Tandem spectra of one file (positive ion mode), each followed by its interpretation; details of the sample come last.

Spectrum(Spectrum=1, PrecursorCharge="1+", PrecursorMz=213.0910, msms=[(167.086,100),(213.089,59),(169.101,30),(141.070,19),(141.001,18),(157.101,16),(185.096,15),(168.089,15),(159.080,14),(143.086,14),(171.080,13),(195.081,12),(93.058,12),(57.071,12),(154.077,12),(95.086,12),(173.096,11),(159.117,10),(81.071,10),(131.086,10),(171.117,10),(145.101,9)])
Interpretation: Unknown. Observed at 466 s.

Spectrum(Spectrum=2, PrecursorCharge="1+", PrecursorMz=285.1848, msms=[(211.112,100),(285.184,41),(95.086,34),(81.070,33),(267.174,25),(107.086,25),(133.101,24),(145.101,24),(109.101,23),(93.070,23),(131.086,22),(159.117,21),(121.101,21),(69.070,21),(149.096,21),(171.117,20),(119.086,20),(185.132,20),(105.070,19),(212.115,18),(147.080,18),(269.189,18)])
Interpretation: The ion is C19H25O2+. (p = 1.00). Observed at 466 s.
Peaks: m/z 69.070 C5H9+; m/z 81.070 C6H9+; m/z 93.070 C7H9+; m/z 95.086 C7H11+; m/z 105.070 C8H9+; m/z 107.086 C8H11+; m/z 109.101 C8H13+; m/z 119.086 C9H11+; m/z 147.080 C10H11O+; m/z 149.096 C10H13O+; m/z 171.117 C13H15+; m/z 185.132 C14H17+; m/z 211.112 C15H15O+; m/z 285.184 C19H25O2+ (precursor)

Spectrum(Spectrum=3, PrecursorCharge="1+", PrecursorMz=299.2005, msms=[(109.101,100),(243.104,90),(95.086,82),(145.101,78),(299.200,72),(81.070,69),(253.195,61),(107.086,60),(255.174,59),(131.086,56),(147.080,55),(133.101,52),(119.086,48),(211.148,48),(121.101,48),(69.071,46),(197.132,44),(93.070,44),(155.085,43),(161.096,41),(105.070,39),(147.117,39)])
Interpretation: The ion is C20H27O2+. (p = 0.98). Observed at 467 s.
Peaks: m/z 69.071 C5H9+; m/z 81.070 C6H9+; m/z 93.070 C7H9+; m/z 95.086 C7H11+; m/z 105.070 C8H9+; m/z 107.086 C8H11+; m/z 109.101 C8H13+; m/z 119.086 C9H11+; m/z 147.080 C10H11O+; m/z 155.085 C12H11+; m/z 161.096 C11H13O+; m/z 197.132 C15H17+; m/z 211.148 C16H19+; m/z 253.195 C19H25+; m/z 255.174 C18H23O+; m/z 299.200 C20H27O2+ (precursor)

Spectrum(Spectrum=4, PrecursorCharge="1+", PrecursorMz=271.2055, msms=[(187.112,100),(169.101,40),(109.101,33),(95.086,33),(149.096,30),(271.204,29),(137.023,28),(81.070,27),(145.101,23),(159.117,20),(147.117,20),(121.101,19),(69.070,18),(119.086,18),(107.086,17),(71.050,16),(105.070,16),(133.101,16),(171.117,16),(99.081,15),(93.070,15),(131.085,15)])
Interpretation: The ion is C19H27O+. (p = 1.00). Observed at 467 s.
Peaks: m/z 69.070 C5H9+; m/z 71.050 C4H7O+; m/z 81.070 C6H9+; m/z 93.070 C7H9+; m/z 95.086 C7H11+; m/z 99.081 C6H11O+; m/z 105.070 C8H9+; m/z 107.086 C8H11+; m/z 109.101 C8H13+; m/z 119.086 C9H11+; m/z 149.096 C10H13O+; m/z 169.101 C13H13+; m/z 171.117 C13H15+; m/z 187.112 C13H15O+; m/z 271.204 C19H27O+ (precursor)

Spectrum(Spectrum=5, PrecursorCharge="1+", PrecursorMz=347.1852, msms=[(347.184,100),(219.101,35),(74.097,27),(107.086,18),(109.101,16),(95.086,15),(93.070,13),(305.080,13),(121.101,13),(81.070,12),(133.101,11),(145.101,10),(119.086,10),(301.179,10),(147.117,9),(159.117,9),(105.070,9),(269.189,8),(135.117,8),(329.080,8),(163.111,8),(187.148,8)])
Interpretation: The ion is C20H27O5+. (p = 0.99). Observed at 468 s.
Peaks: m/z 81.070 C6H9+; m/z 93.070 C7H9+; m/z 95.086 C7H11+; m/z 105.070 C8H9+; m/z 107.086 C8H11+; m/z 109.101 C8H13+; m/z 119.086 C9H11+; m/z 135.117 C10H15+; m/z 163.111 C11H15O+; m/z 187.148 C14H19+; m/z 219.101 C13H15O3+; m/z 347.184 C20H27O5+ (precursor)

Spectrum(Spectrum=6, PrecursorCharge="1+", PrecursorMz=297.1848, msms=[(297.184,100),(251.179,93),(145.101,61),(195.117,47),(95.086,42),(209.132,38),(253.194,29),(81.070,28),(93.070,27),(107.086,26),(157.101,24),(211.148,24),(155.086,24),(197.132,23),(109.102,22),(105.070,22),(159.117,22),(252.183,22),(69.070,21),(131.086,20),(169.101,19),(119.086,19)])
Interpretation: The ion is C20H25O2+. Class: Prenol lipids. (p = 1.00). Observed at 469 s.
Peaks: m/z 69.070 C5H9+; m/z 81.070 C6H9+; m/z 93.070 C7H9+; m/z 95.086 C7H11+; m/z 105.070 C8H9+; m/z 107.086 C8H11+; m/z 109.102 C8H13+; m/z 119.086 C9H11+; m/z 155.086 C12H11+; m/z 157.101 C12H13+; m/z 169.101 C13H13+; m/z 195.117 C15H15+; m/z 197.132 C15H17+; m/z 209.132 C16H17+; m/z 211.148 C16H19+; m/z 251.179 C19H23+; m/z 297.184 C20H25O2+ (precursor)

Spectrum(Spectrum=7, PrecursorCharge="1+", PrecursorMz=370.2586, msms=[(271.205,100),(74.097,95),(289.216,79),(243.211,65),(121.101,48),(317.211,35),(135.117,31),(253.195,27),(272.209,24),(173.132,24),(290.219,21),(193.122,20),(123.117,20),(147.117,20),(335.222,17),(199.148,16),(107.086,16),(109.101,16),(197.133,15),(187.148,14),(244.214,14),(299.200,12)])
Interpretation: The ion is C20H36NO5+. (p = 1.00). Observed at 471 s.
Peaks: m/z 107.086 C8H11+; m/z 109.101 C8H13+; m/z 123.117 C9H15+; m/z 135.117 C10H15+; m/z 173.132 C13H17+; m/z 187.148 C14H19+; m/z 193.122 C12H17O2+; m/z 197.133 C15H17+; m/z 199.148 C15H19+; m/z 243.211 C18H27+; m/z 253.195 C19H25+; m/z 271.205 C19H27O+; m/z 289.216 C19H29O2+; m/z 299.200 C20H27O2+; m/z 317.211 C20H29O3+; m/z 335.222 C20H31O4+

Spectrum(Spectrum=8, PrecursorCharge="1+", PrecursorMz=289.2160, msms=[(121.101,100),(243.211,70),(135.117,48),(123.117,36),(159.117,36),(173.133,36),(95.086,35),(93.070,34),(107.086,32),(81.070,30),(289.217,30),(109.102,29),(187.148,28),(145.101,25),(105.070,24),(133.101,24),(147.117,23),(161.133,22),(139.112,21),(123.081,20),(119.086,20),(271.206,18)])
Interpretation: The ion is C19H29O2+. Class: Prenol lipids. (p = 1.00). Observed at 471 s.
Peaks: m/z 81.070 C6H9+; m/z 93.070 C7H9+; m/z 95.086 C7H11+; m/z 105.070 C8H9+; m/z 107.086 C8H11+; m/z 109.102 C8H13+; m/z 119.086 C9H11+; m/z 123.081 C8H11O+; m/z 123.117 C9H15+; m/z 135.117 C10H15+; m/z 139.112 C9H15O+; m/z 161.133 C12H17+; m/z 173.133 C13H17+; m/z 187.148 C14H19+; m/z 243.211 C18H27+; m/z 271.206 C19H27O+; m/z 289.217 C19H29O2+ (precursor)

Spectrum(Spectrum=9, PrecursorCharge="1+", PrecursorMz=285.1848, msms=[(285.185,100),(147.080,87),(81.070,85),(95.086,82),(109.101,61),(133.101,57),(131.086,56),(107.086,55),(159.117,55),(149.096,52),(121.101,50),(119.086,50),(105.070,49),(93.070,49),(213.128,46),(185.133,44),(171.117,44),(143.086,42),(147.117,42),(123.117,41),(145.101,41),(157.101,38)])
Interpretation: The ion is C19H25O2+. (p = 1.00). Observed at 471 s.
Peaks: m/z 81.070 C6H9+; m/z 93.070 C7H9+; m/z 95.086 C7H11+; m/z 105.070 C8H9+; m/z 107.086 C8H11+; m/z 109.101 C8H13+; m/z 119.086 C9H11+; m/z 123.117 C9H15+; m/z 143.086 C11H11+; m/z 147.080 C10H11O+; m/z 149.096 C10H13O+; m/z 157.101 C12H13+; m/z 171.117 C13H15+; m/z 185.133 C14H17+; m/z 213.128 C15H17O+; m/z 285.185 C19H25O2+ (precursor)

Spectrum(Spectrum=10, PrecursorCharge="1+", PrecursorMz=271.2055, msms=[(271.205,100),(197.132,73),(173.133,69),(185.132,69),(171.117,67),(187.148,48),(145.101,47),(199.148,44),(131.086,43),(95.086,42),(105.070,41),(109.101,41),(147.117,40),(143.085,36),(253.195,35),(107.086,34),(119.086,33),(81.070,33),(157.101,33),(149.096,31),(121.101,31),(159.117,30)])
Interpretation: The ion is C19H27O+. (p = 1.00). Observed at 473 s.
Peaks: m/z 81.070 C6H9+; m/z 95.086 C7H11+; m/z 105.070 C8H9+; m/z 107.086 C8H11+; m/z 109.101 C8H13+; m/z 119.086 C9H11+; m/z 143.085 C11H11+; m/z 149.096 C10H13O+; m/z 157.101 C12H13+; m/z 171.117 C13H15+; m/z 173.133 C13H17+; m/z 185.132 C14H17+; m/z 187.148 C14H19+; m/z 197.132 C15H17+; m/z 199.148 C15H19+; m/z 253.195 C19H25+; m/z 271.205 C19H27O+ (precursor)

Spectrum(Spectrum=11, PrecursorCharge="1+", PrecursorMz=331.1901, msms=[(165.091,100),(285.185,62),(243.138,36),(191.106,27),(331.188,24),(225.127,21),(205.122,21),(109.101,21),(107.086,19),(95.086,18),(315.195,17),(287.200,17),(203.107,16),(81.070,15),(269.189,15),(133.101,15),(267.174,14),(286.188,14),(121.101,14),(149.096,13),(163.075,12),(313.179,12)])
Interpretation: The ion is C20H27O4+. (p = 1.00). Observed at 474 s.
Peaks: m/z 81.070 C6H9+; m/z 95.086 C7H11+; m/z 107.086 C8H11+; m/z 109.101 C8H13+; m/z 149.096 C10H13O+; m/z 163.075 C10H11O2+; m/z 165.091 C10H13O2+; m/z 191.106 C12H15O2+; m/z 203.107 C13H15O2+; m/z 205.122 C13H17O2+; m/z 225.127 C16H17O+; m/z 243.138 C16H19O2+; m/z 267.174 C19H23O+; m/z 285.185 C19H25O2+; m/z 331.188 C20H27O4+ (precursor)

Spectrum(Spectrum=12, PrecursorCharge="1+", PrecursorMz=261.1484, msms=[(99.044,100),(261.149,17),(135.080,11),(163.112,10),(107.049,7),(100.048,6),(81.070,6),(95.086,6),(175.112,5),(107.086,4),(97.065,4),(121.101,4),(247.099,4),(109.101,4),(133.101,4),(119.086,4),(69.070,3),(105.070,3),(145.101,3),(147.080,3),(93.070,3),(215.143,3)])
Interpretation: The ion is C16H21O3+. (p = 0.98). Observed at 474 s.
Peaks: m/z 81.070 C6H9+; m/z 95.086 C7H11+; m/z 99.044 C5H7O2+; m/z 107.049 C7H7O+; m/z 135.080 C9H11O+; m/z 163.112 C11H15O+; m/z 175.112 C12H15O+; m/z 261.149 C16H21O3+ (precursor)

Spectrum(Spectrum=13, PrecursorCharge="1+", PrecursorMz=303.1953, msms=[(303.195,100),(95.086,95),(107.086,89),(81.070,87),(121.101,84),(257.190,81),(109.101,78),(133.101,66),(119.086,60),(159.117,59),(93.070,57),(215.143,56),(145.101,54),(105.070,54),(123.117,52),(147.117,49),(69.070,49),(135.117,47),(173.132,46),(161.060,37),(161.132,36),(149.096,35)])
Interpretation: The ion is C19H27O3+. (p = 1.00). Observed at 474 s.
Peaks: m/z 69.070 C5H9+; m/z 81.070 C6H9+; m/z 93.070 C7H9+; m/z 95.086 C7H11+; m/z 105.070 C8H9+; m/z 107.086 C8H11+; m/z 109.101 C8H13+; m/z 119.086 C9H11+; m/z 123.117 C9H15+; m/z 135.117 C10H15+; m/z 149.096 C10H13O+; m/z 161.060 C10H9O2+; m/z 161.132 C12H17+; m/z 173.132 C13H17+; m/z 215.143 C15H19O+; m/z 257.190 C18H25O+; m/z 303.195 C19H27O3+ (precursor)

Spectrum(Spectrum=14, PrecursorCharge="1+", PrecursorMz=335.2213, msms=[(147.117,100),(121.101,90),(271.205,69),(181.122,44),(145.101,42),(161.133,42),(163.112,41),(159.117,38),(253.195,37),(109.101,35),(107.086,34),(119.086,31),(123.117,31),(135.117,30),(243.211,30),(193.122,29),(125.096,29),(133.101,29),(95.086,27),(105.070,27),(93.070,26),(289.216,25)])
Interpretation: The ion is C20H31O4+. (p = 1.00). Observed at 475 s.
Peaks: m/z 93.070 C7H9+; m/z 95.086 C7H11+; m/z 105.070 C8H9+; m/z 107.086 C8H11+; m/z 109.101 C8H13+; m/z 119.086 C9H11+; m/z 123.117 C9H15+; m/z 125.096 C8H13O+; m/z 135.117 C10H15+; m/z 161.133 C12H17+; m/z 163.112 C11H15O+; m/z 181.122 C11H17O2+; m/z 193.122 C12H17O2+; m/z 243.211 C18H27+; m/z 253.195 C19H25+; m/z 271.205 C19H27O+; m/z 289.216 C19H29O2+

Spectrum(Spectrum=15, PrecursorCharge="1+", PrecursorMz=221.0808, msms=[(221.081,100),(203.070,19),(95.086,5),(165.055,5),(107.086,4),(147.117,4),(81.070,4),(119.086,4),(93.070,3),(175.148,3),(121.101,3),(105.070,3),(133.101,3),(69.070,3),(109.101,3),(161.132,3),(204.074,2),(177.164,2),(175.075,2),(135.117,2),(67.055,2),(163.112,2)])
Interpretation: The ion is C12H13O4+. (p = 1.00). Observed at 475 s.
Peaks: m/z 67.055 C5H7+; m/z 69.070 C5H9+; m/z 81.070 C6H9+; m/z 93.070 C7H9+; m/z 105.070 C8H9+; m/z 107.086 C8H11+; m/z 119.086 C9H11+; m/z 165.055 C9H9O3+; m/z 175.075 C11H11O2+; m/z 203.070 C12H11O3+; m/z 221.081 C12H13O4+ (precursor)

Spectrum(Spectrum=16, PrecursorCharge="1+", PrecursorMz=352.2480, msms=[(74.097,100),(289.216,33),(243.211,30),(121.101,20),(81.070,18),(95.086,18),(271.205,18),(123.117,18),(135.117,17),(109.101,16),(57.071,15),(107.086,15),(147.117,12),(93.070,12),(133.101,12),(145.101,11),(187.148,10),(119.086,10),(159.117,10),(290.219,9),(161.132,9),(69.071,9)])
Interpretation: The ion is C20H34NO4+. (p = 1.00). Observed at 475 s.
Peaks: m/z 57.071 C4H9+; m/z 69.071 C5H9+; m/z 81.070 C6H9+; m/z 93.070 C7H9+; m/z 95.086 C7H11+; m/z 107.086 C8H11+; m/z 109.101 C8H13+; m/z 119.086 C9H11+; m/z 123.117 C9H15+; m/z 135.117 C10H15+; m/z 161.132 C12H17+; m/z 187.148 C14H19+; m/z 243.211 C18H27+; m/z 271.205 C19H27O+; m/z 289.216 C19H29O2+

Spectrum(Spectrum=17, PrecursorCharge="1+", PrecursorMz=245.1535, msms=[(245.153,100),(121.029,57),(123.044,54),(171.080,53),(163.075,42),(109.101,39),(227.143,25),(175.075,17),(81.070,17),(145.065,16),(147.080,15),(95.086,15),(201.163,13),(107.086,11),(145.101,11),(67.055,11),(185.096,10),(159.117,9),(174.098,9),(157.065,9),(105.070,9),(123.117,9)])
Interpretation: The ion is C16H21O2+. (p = 1.00). Observed at 476 s.
Peaks: m/z 67.055 C5H7+; m/z 81.070 C6H9+; m/z 95.086 C7H11+; m/z 105.070 C8H9+; m/z 107.086 C8H11+; m/z 109.101 C8H13+; m/z 121.029 C7H5O2+; m/z 123.044 C7H7O2+; m/z 123.117 C9H15+; m/z 145.065 C10H9O+; m/z 147.080 C10H11O+; m/z 157.065 C11H9O+; m/z 163.075 C10H11O2+; m/z 171.080 C12H11O+; m/z 175.075 C11H11O2+; m/z 185.096 C13H13O+; m/z 201.163 C15H21+; m/z 227.143 C16H19O+; m/z 245.153 C16H21O2+ (precursor)

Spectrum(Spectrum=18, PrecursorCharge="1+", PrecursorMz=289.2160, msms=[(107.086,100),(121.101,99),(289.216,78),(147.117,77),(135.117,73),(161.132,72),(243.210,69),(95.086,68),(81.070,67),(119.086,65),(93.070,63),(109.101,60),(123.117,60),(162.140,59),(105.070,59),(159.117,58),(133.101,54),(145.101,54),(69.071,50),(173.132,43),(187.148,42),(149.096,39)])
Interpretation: The ion is C19H29O2+. Class: Prenol lipids. (p = 1.00). Observed at 477 s.
Peaks: m/z 69.071 C5H9+; m/z 81.070 C6H9+; m/z 93.070 C7H9+; m/z 95.086 C7H11+; m/z 105.070 C8H9+; m/z 107.086 C8H11+; m/z 109.101 C8H13+; m/z 119.086 C9H11+; m/z 123.117 C9H15+; m/z 135.117 C10H15+; m/z 149.096 C10H13O+; m/z 161.132 C12H17+; m/z 162.140 C12H18+•; m/z 173.132 C13H17+; m/z 187.148 C14H19+; m/z 243.210 C18H27+; m/z 289.216 C19H29O2+ (precursor)

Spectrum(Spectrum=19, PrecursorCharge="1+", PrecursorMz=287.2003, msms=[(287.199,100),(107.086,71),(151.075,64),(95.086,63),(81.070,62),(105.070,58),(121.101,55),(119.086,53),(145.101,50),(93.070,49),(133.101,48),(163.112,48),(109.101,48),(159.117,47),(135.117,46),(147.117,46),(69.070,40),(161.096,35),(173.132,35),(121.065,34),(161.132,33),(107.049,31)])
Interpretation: The ion is C19H27O2+. (p = 1.00). Observed at 478 s.
Peaks: m/z 69.070 C5H9+; m/z 81.070 C6H9+; m/z 93.070 C7H9+; m/z 95.086 C7H11+; m/z 105.070 C8H9+; m/z 107.049 C7H7O+; m/z 107.086 C8H11+; m/z 109.101 C8H13+; m/z 119.086 C9H11+; m/z 121.065 C8H9O+; m/z 135.117 C10H15+; m/z 151.075 C9H11O2+; m/z 161.096 C11H13O+; m/z 161.132 C12H17+; m/z 163.112 C11H15O+; m/z 173.132 C13H17+; m/z 287.199 C19H27O2+ (precursor)

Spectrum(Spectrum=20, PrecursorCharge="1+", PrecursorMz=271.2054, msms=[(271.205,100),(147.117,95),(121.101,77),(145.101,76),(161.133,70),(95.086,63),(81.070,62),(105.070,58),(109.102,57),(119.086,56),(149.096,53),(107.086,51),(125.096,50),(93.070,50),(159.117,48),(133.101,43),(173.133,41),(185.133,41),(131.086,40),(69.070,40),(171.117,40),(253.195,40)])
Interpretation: The ion is C19H27O+. (p = 1.00). Observed at 478 s.
Peaks: m/z 69.070 C5H9+; m/z 81.070 C6H9+; m/z 93.070 C7H9+; m/z 95.086 C7H11+; m/z 105.070 C8H9+; m/z 107.086 C8H11+; m/z 109.102 C8H13+; m/z 119.086 C9H11+; m/z 125.096 C8H13O+; m/z 149.096 C10H13O+; m/z 161.133 C12H17+; m/z 171.117 C13H15+; m/z 173.133 C13H17+; m/z 185.133 C14H17+; m/z 253.195 C19H25+; m/z 271.205 C19H27O+ (precursor)

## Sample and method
Source given for the study: environmental samples
Instrument: Q Exactive HF
Preparation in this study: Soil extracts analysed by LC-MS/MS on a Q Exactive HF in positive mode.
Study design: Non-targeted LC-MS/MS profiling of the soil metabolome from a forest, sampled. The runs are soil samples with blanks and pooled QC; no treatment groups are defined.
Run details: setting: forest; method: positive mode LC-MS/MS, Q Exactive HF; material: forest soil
Title: Tuebingen Forest Soil Meta-Metabolome
